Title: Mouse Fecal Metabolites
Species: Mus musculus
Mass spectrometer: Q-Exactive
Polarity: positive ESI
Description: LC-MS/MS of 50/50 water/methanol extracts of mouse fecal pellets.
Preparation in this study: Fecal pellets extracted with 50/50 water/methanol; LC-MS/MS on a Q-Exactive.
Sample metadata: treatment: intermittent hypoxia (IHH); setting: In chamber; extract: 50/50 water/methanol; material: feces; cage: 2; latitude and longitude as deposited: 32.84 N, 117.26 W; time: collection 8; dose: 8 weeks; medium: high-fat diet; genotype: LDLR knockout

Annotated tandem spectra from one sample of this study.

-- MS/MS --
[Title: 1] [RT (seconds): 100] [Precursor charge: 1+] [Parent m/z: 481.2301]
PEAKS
70.0660 10 [C4H8N+]
72.0815 13 [C4H10N+]
84.0452 4 [C4H6NO+]
86.0971 11 [C5H12N+]
102.0560 9 [C4H8NO2+]
110.0714 17 [C5H8N3+]
118.0862 19 [C5H12NO2+]
120.0812 14 [C8H10N+]
136.0759 100 [C8H10NO+]
137.0810 10
143.1192 4 [C7H15N2O+]
189.1232 20 [C8H17N2O3+]
202.0886 4
255.1470 4
265.1178 40 [C13H17N2O4+]
266.1230 7
293.1122 37 [C14H17N2O5+]
294.1207 8
364.1554 8
Result: C22H33N4O8+; most likely C22H32N4O8 as [M+H]+. No structure assigned. Estimated probability 0.92.
Candidates for C22H32N4O8 [M+H]+, with the chance of each: CC(NC(=O)C(CCC(=O)O)NC(=O)C(N)Cc1ccc(O)cc1)C(=O)NC(C(=O)O)C(C)C (in silico) (0.21); none of these (0.79)

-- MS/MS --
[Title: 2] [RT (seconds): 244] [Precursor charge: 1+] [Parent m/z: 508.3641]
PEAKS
86.0973 7 [C5H12N+]
100.0757 100 [C5H10NO+]
101.0608 10 [C5H9O2+]
104.1070 20 [C5H14NO+]
107.0857 7 [C8H11+]
109.1028 6
118.0863 36 [C5H12NO2+]
147.1171 8 [C11H15+]
159.1192 8
184.0735 33 [C9H12O4+•]
200.1288 14 [C10H18NO3+]
209.1331 8 [C16H17+]
213.1675 7
319.2408 8
337.2522 16
355.2690 7
445.2126 6
454.3326 33 [C29H44NO3+]
455.3354 13
472.3430 48 [C29H46NO4+]
473.3452 16
492.3103 7
Result: Best formula C29H49NO6 as [M+H]+; not identified further.

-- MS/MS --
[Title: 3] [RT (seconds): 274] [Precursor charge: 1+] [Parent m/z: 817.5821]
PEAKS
121.1029 5
145.1034 4
147.1169 6 [C11H15+]
159.1191 8
161.1346 6
199.1514 4
211.1513 4
213.1674 7
231.1747 6
245.1534 6 [C16H21O2+]
247.1732 9
261.1890 6
319.2437 5 [C24H31+]
337.2511 8 [C24H33O+]
355.2232 4
355.2630 76 [C24H35O2+]
356.2663 22
373.2736 100 [C24H37O3+]
374.2773 30
Result: [2M+H]+ of cholic acid (C24H40O5); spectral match. CC(CCC(=O)O)C1CCC2C3C(O)CC4CC(O)CCC4(C)C3CC(O)C12C Could also be 6a,12a-Dihydroxylithocholic acid (CC(CCC(=O)O)C1CCC2C3CC(O)C4CC(O)CCC4(C)C3CC(O)C12C).

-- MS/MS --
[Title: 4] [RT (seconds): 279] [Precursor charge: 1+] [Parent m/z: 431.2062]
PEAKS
133.0650 100 [C9H9O+]
134.0684 11
297.1333 4 [C15H21O6+]
413.3051 4
Result: C24H31O7+; most likely C24H30O7 as [M+H]+. No structure assigned. Estimated probability 0.91.

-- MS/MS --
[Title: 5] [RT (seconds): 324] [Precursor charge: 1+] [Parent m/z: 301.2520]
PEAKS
81.0700 32 [C6H9+]
95.0866 30 [C7H11+]
105.0700 18 [C8H9+]
107.0869 23
109.1013 29 [C8H13+]
119.0858 16 [C9H11+]
121.1013 17 [C9H13+]
123.1169 17 [C9H15+]
133.1014 25 [C10H13+]
135.1171 34 [C10H15+]
147.1170 34 [C11H15+]
149.1326 17 [C11H17+]
159.1168 16 [C12H15+]
161.1326 25 [C12H17+]
173.1327 26 [C13H17+]
175.1485 18 [C13H19+]
180.1020 17
189.1640 17 [C14H21+]
201.1644 18 [C15H21+]
255.2105 18 [C19H27+]
283.2413 100 [C21H31+]
284.2449 27
Result: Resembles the [M+H-H2O]+ spectrum of 22R-hydroxycholesterol (LMST01010086) (CC(C)CCC(O)C(C)C1CCC2C3CC=C4CC(O)CCC4(C)C3CCC12C, m/z 385.3465); the precursor differs by -C6H12. That gives C21H33O+. The link is tentative.
